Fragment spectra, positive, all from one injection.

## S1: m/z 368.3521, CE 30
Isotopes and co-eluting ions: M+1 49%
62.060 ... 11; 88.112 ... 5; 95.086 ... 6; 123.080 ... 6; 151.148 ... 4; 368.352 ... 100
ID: [M+H]+ of NAE 21:1, C23H45NO2 (rule-based lipid annotation). Double-bond position and branching are not determined. It comes off at 1.0 min.
Peak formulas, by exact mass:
368.352 precursor
151.148 C11H19+
123.080 C8H11O+
95.086 C7H11+
88.112 C5H14N+
62.060 C2H8NO+

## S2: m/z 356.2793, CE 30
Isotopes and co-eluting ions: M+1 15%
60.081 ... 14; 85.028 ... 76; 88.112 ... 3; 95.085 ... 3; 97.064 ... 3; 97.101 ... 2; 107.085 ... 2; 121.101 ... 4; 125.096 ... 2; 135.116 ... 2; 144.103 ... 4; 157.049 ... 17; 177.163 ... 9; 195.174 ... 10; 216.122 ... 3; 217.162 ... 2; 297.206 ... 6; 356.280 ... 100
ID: Lipid: CAR 13:1 (C20H37NO4, [M+H]+). Double-bond position and branching are not determined. It comes off at 1.2 min.
Peak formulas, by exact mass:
356.280 precursor
297.206 C17H29O4+
195.174 C13H23O+
177.163 C13H21+
157.049 C7H9O4+
144.103 C7H14NO2+
121.101 C9H13+
88.112 C5H14N+
85.028 C4H5O2+
60.081 C3H10N+

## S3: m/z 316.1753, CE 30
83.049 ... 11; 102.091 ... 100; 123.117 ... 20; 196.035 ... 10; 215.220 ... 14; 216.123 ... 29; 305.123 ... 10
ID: Ion formula C15H26NO6+; adduct and structure open. It comes off at 1.2 min.
Peak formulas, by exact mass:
216.123 C10H18NO4+
123.117 C9H15+
102.091 C5H12NO+
83.049 C5H7O+

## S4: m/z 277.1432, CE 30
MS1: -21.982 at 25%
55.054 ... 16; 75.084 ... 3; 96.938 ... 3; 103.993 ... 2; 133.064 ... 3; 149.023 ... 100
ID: Ion formula C16H21O4+; adduct and structure open. It comes off at 1.1 min.
Peak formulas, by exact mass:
149.023 C8H5O3+
55.054 C4H7+

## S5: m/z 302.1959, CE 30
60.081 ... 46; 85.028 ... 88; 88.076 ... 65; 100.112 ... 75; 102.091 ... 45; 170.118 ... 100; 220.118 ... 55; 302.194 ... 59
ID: Ion formula C15H28NO5+; adduct and structure open. Class: Fatty Acyls. It comes off at 0.9 min.
Peak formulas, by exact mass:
302.194 precursor
220.118 C9H18NO5+
170.118 C9H16NO2+
102.091 C5H12NO+
100.112 C6H14N+
88.076 C4H10NO+
85.028 C4H5O2+
60.081 C3H10N+

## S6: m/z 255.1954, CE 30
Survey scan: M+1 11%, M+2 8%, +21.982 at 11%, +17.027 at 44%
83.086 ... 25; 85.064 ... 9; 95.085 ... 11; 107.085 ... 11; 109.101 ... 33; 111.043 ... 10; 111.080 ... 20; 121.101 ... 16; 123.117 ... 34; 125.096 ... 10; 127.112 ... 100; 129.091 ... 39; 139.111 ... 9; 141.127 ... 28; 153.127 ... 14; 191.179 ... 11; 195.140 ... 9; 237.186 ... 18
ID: Ion formula C15H27O3+; adduct and structure open. It comes off at 1.0 min.
Peak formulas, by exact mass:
191.179 C14H23+
153.127 C10H17O+
141.127 C9H17O+
139.111 C9H15O+
129.091 C7H13O2+
127.112 C8H15O+
125.096 C8H13O+
123.117 C9H15+
121.101 C9H13+
111.080 C7H11O+
111.043 C6H7O2+
109.101 C8H13+
107.085 C8H11+
95.085 C7H11+
85.064 C5H9O+
83.086 C6H11+

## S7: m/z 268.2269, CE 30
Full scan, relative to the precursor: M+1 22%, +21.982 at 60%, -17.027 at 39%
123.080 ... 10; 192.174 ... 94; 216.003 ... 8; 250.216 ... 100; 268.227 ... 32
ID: Ion formula C16H30NO2+; adduct and structure open. It comes off at 1.2 min.
Peak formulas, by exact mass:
268.227 precursor
250.216 C16H28NO+
192.174 C13H22N+
123.080 C8H11O+

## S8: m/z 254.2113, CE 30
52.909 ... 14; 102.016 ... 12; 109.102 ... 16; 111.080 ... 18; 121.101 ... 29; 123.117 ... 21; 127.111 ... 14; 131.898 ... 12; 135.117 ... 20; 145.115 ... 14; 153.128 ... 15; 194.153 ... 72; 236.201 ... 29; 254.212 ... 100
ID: Ion formula C15H28NO2+; adduct and structure open. It comes off at 0.9 min.
Peak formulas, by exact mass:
254.212 precursor
236.201 C15H26NO+
194.153 C12H20NO+
153.128 C10H17O+
135.117 C10H15+
127.111 C8H15O+
123.117 C9H15+
121.101 C9H13+
111.080 C7H11O+
109.102 C8H13+

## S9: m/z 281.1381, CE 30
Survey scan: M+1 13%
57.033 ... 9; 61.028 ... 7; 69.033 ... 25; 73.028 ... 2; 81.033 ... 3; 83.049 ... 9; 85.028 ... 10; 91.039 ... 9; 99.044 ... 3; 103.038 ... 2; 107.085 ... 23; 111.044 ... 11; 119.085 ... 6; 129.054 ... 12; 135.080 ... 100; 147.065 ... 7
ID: Ion formula C15H21O5+; adduct and structure open. It comes off at 1.2 min.
Peak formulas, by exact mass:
147.065 C6H11O4+
135.080 C9H11O+
129.054 C6H9O3+
119.085 C9H11+
111.044 C6H7O2+
107.085 C8H11+
91.039 C3H7O3+
85.028 C4H5O2+
83.049 C5H7O+
69.033 C4H5O+
61.028 C2H5O2+
57.033 C3H5O+
Structure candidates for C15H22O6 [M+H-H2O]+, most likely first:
Cc1ccc(C2OC(CO)C(O)C(C(O)CO)O2)cc1C: 27%
Cc1ccc(C2OCC(O)C(C(O)C(O)CO)O2)cc1C: 9%
Cc1ccc(C2OCC(O)C(C(O)C(O)CO)O2)c(C)c1: 7%
none of these: 57%

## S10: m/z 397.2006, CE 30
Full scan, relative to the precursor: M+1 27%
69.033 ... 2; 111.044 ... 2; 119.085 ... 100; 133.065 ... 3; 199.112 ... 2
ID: Ion formula C24H29O5+; adduct and structure open. It comes off at 1.2 min.
Peak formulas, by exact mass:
119.085 C9H11+
Structure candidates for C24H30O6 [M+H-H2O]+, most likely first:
Dimethyldibenzylidene sorbitol, Cc1ccc(C2OC3COC(c4ccc(C)c(C)c4)OC3C(C(O)CO)O2)cc1C: 21%
Cc1ccc(C)c(C2OC3COC(c4cc(C)ccc4C)OC3C(C(O)CO)O2)c1: 7%
none of these: 72%

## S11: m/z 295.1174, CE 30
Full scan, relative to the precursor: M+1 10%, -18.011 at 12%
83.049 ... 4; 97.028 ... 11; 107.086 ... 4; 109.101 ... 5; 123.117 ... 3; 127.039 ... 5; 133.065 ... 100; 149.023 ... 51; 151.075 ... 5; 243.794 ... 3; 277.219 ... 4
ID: Ion formula C15H19O6+; adduct and structure open. It comes off at 1.1 min.
Peak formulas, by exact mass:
151.075 C9H11O2+
149.023 C8H5O3+
133.065 C9H9O+
127.039 C6H7O3+
109.101 C8H13+
107.086 C8H11+
97.028 C5H5O2+

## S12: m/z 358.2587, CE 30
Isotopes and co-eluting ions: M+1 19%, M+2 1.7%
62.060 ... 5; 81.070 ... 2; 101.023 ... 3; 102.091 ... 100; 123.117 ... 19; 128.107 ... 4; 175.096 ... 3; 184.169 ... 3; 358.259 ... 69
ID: Ion formula probably C19H36NO5+. It comes off at 0.9 min.
Peak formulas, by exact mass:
358.259 precursor
128.107 C7H14NO+
123.117 C9H15+
102.091 C5H12NO+
62.060 C2H8NO+
Structure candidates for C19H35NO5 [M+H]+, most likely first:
CCCCOC(=O)CCC(=O)OC1CC(C)(C)N(CCO)C(C)(C)C1 (in silico): 12%
none of these: 88%

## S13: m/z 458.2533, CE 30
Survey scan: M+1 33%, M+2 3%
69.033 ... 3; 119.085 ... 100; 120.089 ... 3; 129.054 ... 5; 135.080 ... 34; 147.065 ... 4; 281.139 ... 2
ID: Precursor ion composition C26H36NO6+; no structure assigned. It comes off at 1.2 min.
Peak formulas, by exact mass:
135.080 C9H11O+
129.054 C6H9O3+
119.085 C9H11+

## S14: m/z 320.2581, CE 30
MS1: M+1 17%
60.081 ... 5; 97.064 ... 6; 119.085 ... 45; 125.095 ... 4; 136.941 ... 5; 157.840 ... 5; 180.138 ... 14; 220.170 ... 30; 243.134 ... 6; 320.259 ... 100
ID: Likely formula C20H33NO2 ([M+H]+, ion C20H34NO2+). It comes off at 0.9 min.
Peak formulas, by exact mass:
320.259 precursor
220.170 C14H22NO+
180.138 C11H18NO+
119.085 C9H11+
97.064 C6H9O+
60.081 C3H10N+

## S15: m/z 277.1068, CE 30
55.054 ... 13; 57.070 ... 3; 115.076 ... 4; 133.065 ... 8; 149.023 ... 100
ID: Ion formula C15H17O5+; adduct and structure open. It comes off at 1.1 min.
Peak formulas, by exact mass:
149.023 C8H5O3+
133.065 C9H9O+
55.054 C4H7+

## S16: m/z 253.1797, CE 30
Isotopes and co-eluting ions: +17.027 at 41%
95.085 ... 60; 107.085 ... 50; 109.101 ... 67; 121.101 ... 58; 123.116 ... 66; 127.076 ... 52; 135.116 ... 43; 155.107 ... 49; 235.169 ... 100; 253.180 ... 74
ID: Ion formula C15H25O3+; adduct and structure open. It comes off at 1.0 min.
Peak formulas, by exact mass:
253.180 precursor
235.169 C15H23O2+
155.107 C9H15O2+
135.116 C10H15+
123.116 C9H15+
121.101 C9H13+
109.101 C8H13+
107.085 C8H11+
95.085 C7H11+

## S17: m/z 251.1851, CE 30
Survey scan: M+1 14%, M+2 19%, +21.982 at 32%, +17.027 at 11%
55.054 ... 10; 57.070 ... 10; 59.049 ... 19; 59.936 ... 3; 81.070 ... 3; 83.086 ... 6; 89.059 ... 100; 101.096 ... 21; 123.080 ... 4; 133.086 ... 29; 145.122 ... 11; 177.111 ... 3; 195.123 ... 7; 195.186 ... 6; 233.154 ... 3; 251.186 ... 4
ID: C12H26O5, seen as [M+H]+. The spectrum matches Tetraethyleneglycol monobutyl ether, CCCCOCCOCCOCCOCCO (MSI level 2). It comes off at 0.8 min.
Peak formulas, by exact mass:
251.186 precursor
195.123 C8H19O5+
177.111 C8H17O4+
145.122 C8H17O2+
133.086 C6H13O3+
101.096 C6H13O+
89.059 C4H9O2+
83.086 C6H11+
59.049 C3H7O+
57.070 C4H9+
55.054 C4H7+

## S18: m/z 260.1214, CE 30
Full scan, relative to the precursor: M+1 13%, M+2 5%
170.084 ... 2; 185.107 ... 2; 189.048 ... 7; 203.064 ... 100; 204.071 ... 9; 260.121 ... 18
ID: Level 4: C14H17N3S | [M+H]+. It comes off at 1.1 min.
Peak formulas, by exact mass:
260.121 precursor
203.064 C11H11N2S+
189.048 C10H9N2S+

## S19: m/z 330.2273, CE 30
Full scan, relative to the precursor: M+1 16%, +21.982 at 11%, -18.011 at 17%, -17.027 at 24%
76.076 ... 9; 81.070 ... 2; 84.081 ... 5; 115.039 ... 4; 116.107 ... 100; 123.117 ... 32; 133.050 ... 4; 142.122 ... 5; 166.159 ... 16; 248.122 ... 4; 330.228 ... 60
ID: Likely formula C17H31NO5 ([M+H]+, ion C17H32NO5+). It comes off at 0.9 min.
Peak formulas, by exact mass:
330.228 precursor
166.159 C11H20N+
142.122 C8H16NO+
123.117 C9H15+
116.107 C6H14NO+
115.039 C5H7O3+
84.081 C5H10N+
76.076 C3H10NO+
Structure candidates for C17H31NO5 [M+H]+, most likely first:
COCCN1C(C)(C)CC(OC(=O)CCCC(=O)O)CC1(C)C (in silico): 9%
COCCN1C(C)(C)CC(OC(=O)CCC(=O)OC)CC1(C)C (in silico): 6%
none of these: 85%

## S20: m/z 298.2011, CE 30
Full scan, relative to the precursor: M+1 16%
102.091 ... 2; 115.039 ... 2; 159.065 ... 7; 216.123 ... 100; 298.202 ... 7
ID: Ion formula C16H28NO4+; adduct and structure open. It comes off at 1.2 min.
Peak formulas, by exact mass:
298.202 precursor
216.123 C10H18NO4+
159.065 C7H11O4+

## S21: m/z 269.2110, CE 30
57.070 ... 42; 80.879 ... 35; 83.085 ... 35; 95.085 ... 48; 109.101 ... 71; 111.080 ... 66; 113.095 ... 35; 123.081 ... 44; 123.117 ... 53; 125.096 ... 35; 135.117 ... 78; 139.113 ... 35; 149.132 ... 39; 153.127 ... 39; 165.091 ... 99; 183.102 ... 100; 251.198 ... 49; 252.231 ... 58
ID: Ion formula C16H29O3+; adduct and structure open. It comes off at 1.0 min.
Peak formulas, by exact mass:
183.102 C10H15O3+
153.127 C10H17O+
149.132 C11H17+
135.117 C10H15+
125.096 C8H13O+
123.117 C9H15+
123.081 C8H11O+
113.095 C7H13O+
111.080 C7H11O+
109.101 C8H13+
95.085 C7H11+
83.085 C6H11+
57.070 C4H9+
Structure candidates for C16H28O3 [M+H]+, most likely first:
oxacycloheptadecane-2,13-dione, O=C1CCCCCCCCCCC(=O)OCCCC1: 6%
oxacycloheptadecane-2,14-dione, O=C1CCCCCCCCCCCC(=O)OCCC1: 5%
CCCCCCCCCCCC(=O)OCC#CCO (in silico): 4%
none of these: 85%

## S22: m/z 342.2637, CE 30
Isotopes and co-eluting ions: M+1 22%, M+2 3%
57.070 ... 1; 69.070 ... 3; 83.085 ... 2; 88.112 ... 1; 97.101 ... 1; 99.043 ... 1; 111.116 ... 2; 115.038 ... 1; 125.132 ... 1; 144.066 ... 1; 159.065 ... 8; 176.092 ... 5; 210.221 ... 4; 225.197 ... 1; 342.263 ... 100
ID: Ion formula C19H36NO4+; adduct and structure open. It comes off at 0.9 min.
Peak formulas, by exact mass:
342.263 precursor
210.221 C14H28N+
176.092 C7H14NO4+
159.065 C7H11O4+
144.066 C6H10NO3+
125.132 C9H17+
115.038 C5H7O3+
111.116 C8H15+
99.043 C5H7O2+
97.101 C7H13+
88.112 C5H14N+
83.085 C6H11+
69.070 C5H9+
57.070 C4H9+

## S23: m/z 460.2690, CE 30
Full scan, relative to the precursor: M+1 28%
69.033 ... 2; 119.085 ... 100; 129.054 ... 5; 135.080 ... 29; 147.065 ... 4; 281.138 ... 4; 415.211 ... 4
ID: Level 4: C26H38NO6+. It comes off at 1.2 min.
Peak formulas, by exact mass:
281.138 C15H21O5+
147.065 C6H11O4+
135.080 C9H11O+
129.054 C6H9O3+
119.085 C9H11+

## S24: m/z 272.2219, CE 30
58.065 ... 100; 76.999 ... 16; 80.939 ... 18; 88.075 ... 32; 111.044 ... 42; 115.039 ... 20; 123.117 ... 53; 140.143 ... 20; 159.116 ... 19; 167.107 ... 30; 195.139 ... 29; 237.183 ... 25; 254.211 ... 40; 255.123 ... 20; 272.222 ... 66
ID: Ion formula C15H30NO3+; adduct and structure open. It comes off at 0.9 min.
Peak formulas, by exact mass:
272.222 precursor
254.211 C15H28NO2+
195.139 C12H19O2+
159.116 C12H15+
140.143 C9H18N+
123.117 C9H15+
115.039 C5H7O3+
111.044 C6H7O2+
88.075 C4H10NO+
58.065 C3H8N+

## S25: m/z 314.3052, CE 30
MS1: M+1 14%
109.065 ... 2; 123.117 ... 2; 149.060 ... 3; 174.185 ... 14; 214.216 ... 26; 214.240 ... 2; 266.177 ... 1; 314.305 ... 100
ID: Likely formula C19H39NO2 ([M+H]+, ion C19H40NO2+). It comes off at 1.2 min.
Peak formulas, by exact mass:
314.305 precursor
214.216 C13H28NO+
174.185 C10H24NO+
123.117 C9H15+
109.065 C7H9O+

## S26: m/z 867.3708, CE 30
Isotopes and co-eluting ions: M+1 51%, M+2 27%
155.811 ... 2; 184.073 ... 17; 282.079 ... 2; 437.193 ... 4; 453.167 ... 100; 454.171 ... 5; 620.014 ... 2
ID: No annotation. It comes off at 1.0 min.

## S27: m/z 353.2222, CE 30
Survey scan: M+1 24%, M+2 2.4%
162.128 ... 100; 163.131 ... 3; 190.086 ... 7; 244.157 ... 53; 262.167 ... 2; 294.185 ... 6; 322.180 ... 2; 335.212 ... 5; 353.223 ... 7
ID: Ion formula C22H29N2O2+; adduct and structure open. Class: Oxazinanes. It comes off at 0.9 min.
Peak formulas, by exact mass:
353.223 precursor
335.212 C22H27N2O+
294.185 C20H24NO+
244.157 C15H20N2O+•
190.086 C11H12NO2+
162.128 C11H16N+

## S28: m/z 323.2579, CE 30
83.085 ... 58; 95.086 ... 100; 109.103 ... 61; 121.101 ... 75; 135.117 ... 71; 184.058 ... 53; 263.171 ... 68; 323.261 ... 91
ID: Ion formula C20H35O3+; adduct and structure open. It comes off at 1.0 min.
Peak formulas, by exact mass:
135.117 C10H15+
121.101 C9H13+
95.086 C7H11+
83.085 C6H11+
Structure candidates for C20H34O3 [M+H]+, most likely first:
5,5,7,9,13-pentamethyl-1-oxacyclohexadec-13-ene-2,6-dione, CC1=CCCOC(=O)CCC(C)(C)C(=O)C(C)CC(C)CCC1: 8%
Imbricatolic Acid, C=C1CCC2C(C)(C(=O)O)CCCC2(C)C1CCC(C)CCO: 3%
none of these: 89%

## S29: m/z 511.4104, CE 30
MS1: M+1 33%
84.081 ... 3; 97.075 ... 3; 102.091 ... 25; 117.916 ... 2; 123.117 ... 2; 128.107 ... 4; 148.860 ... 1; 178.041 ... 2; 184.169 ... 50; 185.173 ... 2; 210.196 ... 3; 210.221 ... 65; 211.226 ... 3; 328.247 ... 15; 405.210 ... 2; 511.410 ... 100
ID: Level 4: C29H55N2O5+. It comes off at 0.9 min.
Peak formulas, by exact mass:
511.410 precursor
328.247 C18H34NO4+
210.221 C14H28N+
184.169 C11H22NO+
128.107 C7H14NO+
102.091 C5H12NO+
97.075 C5H9N2+
84.081 C5H10N+

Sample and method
Source: Caenorhabditis elegans
Mass spectrometer: Thermo Orbitrap ID-X Tribrid
Run details: method: positive mode lipidomics, C18; material: whole worms (day 1 adults); genotype: osm-8(dr170) ptr-23(dr180) double mutant; medium: NGM plates with OP50, 51 mM NaCl; time: day 1 adult; sample source: C.Elegans tissue
Dataset: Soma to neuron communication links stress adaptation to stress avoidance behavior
